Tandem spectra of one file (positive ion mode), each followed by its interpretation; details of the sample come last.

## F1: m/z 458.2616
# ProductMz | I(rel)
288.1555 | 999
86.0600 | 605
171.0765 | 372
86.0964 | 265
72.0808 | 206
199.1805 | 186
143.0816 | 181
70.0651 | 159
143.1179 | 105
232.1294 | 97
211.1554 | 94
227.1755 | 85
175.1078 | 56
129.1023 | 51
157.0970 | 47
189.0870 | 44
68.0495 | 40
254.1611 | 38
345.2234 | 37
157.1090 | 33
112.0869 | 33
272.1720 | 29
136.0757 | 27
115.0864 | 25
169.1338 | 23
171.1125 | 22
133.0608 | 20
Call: C20H36N5O7+; most likely C20H35N5O7 as [M+H]+. No structure assigned. Likely class: Carboxylic acids and derivatives. Estimated probability 0.96. tR 3.4 min.
Peak formulas, by exact mass: 288.1555 C12H22N3O5+ | 232.1294 C9H18N3O4+ | 227.1755 C12H23N2O2+ | 211.1554 C10H19N4O+ | 199.1805 C11H23N2O+ | 189.0870 C7H13N2O4+ | 175.1078 C7H15N2O3+ | 171.0765 C7H11N2O3+ | 157.0970 C7H13N2O2+ | 143.1179 C7H15N2O+ | 143.0816 C6H11N2O2+ | 129.1023 C6H13N2O+ | 86.0964 C5H12N+ | 86.0600 C4H8NO+ | 72.0808 C4H10N+ | 70.0651 C4H8N+ | 68.0495 C4H6N+

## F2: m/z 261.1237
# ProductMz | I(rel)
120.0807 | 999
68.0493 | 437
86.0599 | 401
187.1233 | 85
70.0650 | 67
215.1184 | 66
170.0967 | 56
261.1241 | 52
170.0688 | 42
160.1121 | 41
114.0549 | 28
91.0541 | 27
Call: The ion is C14H17N2O3+. Likely class: Carboxylic acids and derivatives. Estimated probability 1.00. tR 3.4 min.
Peak formulas, by exact mass: 261.1241 C14H17N2O3+ precursor | 215.1184 C13H15N2O+ loss of CH2O2 | 187.1233 C12H15N2+ loss of C2H2O3 | 170.0967 C12H12N+ loss of C2H5NO3 | 160.1121 C11H14N+ | 120.0807 C8H10N+ | 86.0599 C4H8NO+ | 70.0650 C4H8N+ | 68.0493 C4H6N+

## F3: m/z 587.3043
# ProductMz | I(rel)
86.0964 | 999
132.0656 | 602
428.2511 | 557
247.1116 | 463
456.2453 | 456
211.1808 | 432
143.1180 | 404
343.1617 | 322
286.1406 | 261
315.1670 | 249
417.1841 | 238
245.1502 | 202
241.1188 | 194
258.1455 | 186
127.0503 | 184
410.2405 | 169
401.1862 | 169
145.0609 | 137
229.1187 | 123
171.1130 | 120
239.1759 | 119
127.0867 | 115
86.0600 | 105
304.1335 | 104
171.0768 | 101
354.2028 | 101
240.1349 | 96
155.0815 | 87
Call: C25H43N6O10+; most likely C25H42N6O10 as [M+H]+. No structure assigned. Estimated probability 0.98. tR 3.4 min.
Peak formulas, by exact mass: 456.2453 C20H34N5O7+ | 428.2511 C19H34N5O6+ | 417.1841 C16H27N5O8+• | 410.2405 C19H32N5O5+ | 354.2028 C17H28N3O5+ | 343.1617 C14H23N4O6+ | 315.1670 C13H23N4O5+ | 304.1335 C20H18NO2+ | 286.1406 C12H20N3O5+ | 258.1455 C11H20N3O4+ | 247.1116 C18H15O+ | 240.1349 C11H18N3O3+ | 239.1759 C13H23N2O2+ | 229.1187 C10H17N2O4+ | 211.1808 C12H23N2O+ | 171.1130 C8H15N2O2+ | 171.0768 C7H11N2O3+ | 155.0815 C7H11N2O2+ | 145.0609 C5H9N2O3+ | 143.1180 C7H15N2O+ | 132.0656 C5H10NO3+ | 127.0867 C6H11N2O+ | 127.0503 C5H7N2O2+ | 86.0964 C5H12N+ | 86.0600 C4H8NO+

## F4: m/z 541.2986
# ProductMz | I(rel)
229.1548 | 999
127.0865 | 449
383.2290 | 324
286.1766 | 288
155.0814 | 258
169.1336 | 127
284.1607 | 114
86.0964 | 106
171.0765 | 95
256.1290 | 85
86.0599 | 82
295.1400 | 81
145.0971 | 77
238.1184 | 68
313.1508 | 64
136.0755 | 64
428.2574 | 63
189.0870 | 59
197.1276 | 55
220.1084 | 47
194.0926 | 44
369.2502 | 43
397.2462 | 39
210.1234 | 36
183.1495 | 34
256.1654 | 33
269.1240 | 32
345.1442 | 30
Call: C24H41N6O8+; most likely C24H40N6O8 as [M+H]+. No structure assigned. Estimated probability 0.94. tR 3.4 min.
Peak formulas, by exact mass: 383.2290 C18H31N4O5+ | 369.2502 C18H33N4O4+ | 313.1508 C13H21N4O5+ | 286.1766 C13H24N3O4+ | 284.1607 C13H22N3O4+ | 256.1290 C11H18N3O4+ | 238.1184 C11H16N3O3+ | 229.1548 C11H21N2O3+ | 220.1084 C11H14N3O2+ | 194.0926 C9H12N3O2+ | 189.0870 C7H13N2O4+ | 171.0765 C7H11N2O3+ | 169.1336 C9H17N2O+ | 155.0814 C7H11N2O2+ | 145.0971 C6H13N2O2+ | 136.0755 C8H10NO+ | 127.0865 C6H11N2O+ | 86.0964 C5H12N+ | 86.0599 C4H8NO+

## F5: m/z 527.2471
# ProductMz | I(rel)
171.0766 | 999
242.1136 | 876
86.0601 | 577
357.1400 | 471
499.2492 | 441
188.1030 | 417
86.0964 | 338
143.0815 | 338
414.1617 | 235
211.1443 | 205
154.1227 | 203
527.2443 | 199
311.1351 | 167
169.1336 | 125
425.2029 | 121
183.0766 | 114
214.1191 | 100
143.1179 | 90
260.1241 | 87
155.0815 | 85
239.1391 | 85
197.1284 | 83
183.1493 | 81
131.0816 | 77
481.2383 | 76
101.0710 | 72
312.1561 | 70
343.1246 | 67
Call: C22H35N6O9+; most likely C22H34N6O9 as [M+H]+. No structure assigned. Estimated probability 0.98. tR 3.4 min.
Peak formulas, by exact mass: 527.2443 C22H35N6O9+ precursor | 425.2029 C19H29N4O7+ | 414.1617 C16H24N5O8+ | 357.1400 C14H21N4O7+ | 343.1246 C13H19N4O7+ | 312.1561 C14H22N3O5+ | 260.1241 C10H18N3O5+ | 242.1136 C10H16N3O4+ | 239.1391 C12H19N2O3+ | 214.1191 C9H16N3O3+ | 211.1443 C11H19N2O2+ | 197.1284 C10H17N2O2+ | 188.1030 C7H14N3O3+ | 183.1493 C10H19N2O+ | 183.0766 C8H11N2O3+ | 171.0766 C7H11N2O3+ | 169.1336 C9H17N2O+ | 155.0815 C7H11N2O2+ | 154.1227 C9H16NO+ | 143.1179 C7H15N2O+ | 143.0815 C6H11N2O2+ | 131.0816 C5H11N2O2+ | 101.0710 C4H9N2O+ | 86.0964 C5H12N+ | 86.0601 C4H8NO+

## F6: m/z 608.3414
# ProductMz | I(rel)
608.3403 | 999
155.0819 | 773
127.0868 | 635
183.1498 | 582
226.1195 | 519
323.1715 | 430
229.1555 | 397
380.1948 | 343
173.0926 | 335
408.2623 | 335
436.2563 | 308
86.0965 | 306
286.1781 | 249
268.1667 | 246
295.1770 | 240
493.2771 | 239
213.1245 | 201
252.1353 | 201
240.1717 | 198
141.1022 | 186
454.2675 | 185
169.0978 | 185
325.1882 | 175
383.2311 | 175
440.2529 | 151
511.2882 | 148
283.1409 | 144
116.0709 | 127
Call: C28H46N7O8+; most likely C28H45N7O8 as [M+H]+. No structure assigned. Likely class: Polypeptides. Estimated probability 0.99. tR 3.4 min.
Peak formulas, by exact mass: 608.3403 C28H46N7O8+ precursor | 511.2882 C23H39N6O7+ loss of C5H7NO | 493.2771 C23H37N6O6+ | 436.2563 C21H34N5O5+ | 380.1948 C19H28N2O6+• | 295.1770 C14H23N4O3+ | 286.1781 C14H20N7+ | 283.1409 C12H19N4O4+ | 229.1555 C11H21N2O3+ | 226.1195 C10H16N3O3+ | 183.1498 C10H19N2O+ | 173.0926 C7H13N2O3+ | 169.0978 C8H13N2O2+ | 155.0819 C7H11N2O2+ | 141.1022 C7H13N2O+ | 127.0868 C6H11N2O+ | 116.0709 C5H10NO2+ | 86.0965 C5H12N+

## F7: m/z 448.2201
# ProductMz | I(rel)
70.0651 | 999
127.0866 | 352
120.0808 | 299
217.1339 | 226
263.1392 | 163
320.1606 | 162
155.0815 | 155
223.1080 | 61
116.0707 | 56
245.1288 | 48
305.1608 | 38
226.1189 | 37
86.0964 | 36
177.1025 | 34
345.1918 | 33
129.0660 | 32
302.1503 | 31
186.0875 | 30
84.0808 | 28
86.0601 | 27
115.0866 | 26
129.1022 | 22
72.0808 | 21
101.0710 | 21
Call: C21H30N5O6+; most likely C21H29N5O6 as [M+H]+. No structure assigned. Likely class: Polypeptides. Estimated probability 0.99. tR 3.4 min.
Peak formulas, by exact mass: 320.1606 C16H22N3O4+ | 263.1392 C14H19N2O3+ | 245.1288 C14H17N2O2+ | 223.1080 C11H15N2O3+ | 217.1339 C13H17N2O+ | 155.0815 C7H11N2O2+ | 127.0866 C6H11N2O+ | 120.0808 C8H10N+ | 116.0707 C5H10NO2+ | 70.0651 C4H8N+

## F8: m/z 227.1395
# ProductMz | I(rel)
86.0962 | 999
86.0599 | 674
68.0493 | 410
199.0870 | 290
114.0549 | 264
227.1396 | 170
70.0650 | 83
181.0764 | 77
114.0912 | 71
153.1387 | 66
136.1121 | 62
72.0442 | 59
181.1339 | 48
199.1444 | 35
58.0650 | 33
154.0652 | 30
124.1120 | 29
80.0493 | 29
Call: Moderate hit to cyclo(L-Leu-L-4-Hyp), C1(O)CC2C(=O)NC(CC(C)C)C(=O)N2C1; C11H18N2O3 as [M+H]+. The formula is firmer than the structure. (Organic acids and derivatives > Carboxylic acids and derivatives). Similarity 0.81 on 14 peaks. tR 3.4 min.
Peak formulas, by exact mass: 227.1396 C11H19N2O3+ precursor | 199.1444 C10H19N2O2+ loss of CO | 181.1339 C10H17N2O+ loss of CH2O2 | 153.1387 C9H17N2+ loss of C2H2O3 | 136.1121 C9H14N+ loss of C2H5NO3 | 124.1120 C8H14N+ | 114.0912 C6H12NO+ | 114.0549 C5H8NO2+ | 86.0962 C5H12N+ | 86.0599 C4H8NO+ | 80.0493 C5H6N+ | 72.0442 C3H6NO+ | 70.0650 C4H8N+ | 68.0493 C4H6N+ | 58.0650 C3H8N+

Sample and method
Organism: Burkholderia
Mass spectrometer: Orbitrap ID-X
Preparation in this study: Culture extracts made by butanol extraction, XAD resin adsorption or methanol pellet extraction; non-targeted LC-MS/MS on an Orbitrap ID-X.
Medium: 2S4G
Extract: butanol
Method: Orbitrap ID-X LC-MS/MS
Study: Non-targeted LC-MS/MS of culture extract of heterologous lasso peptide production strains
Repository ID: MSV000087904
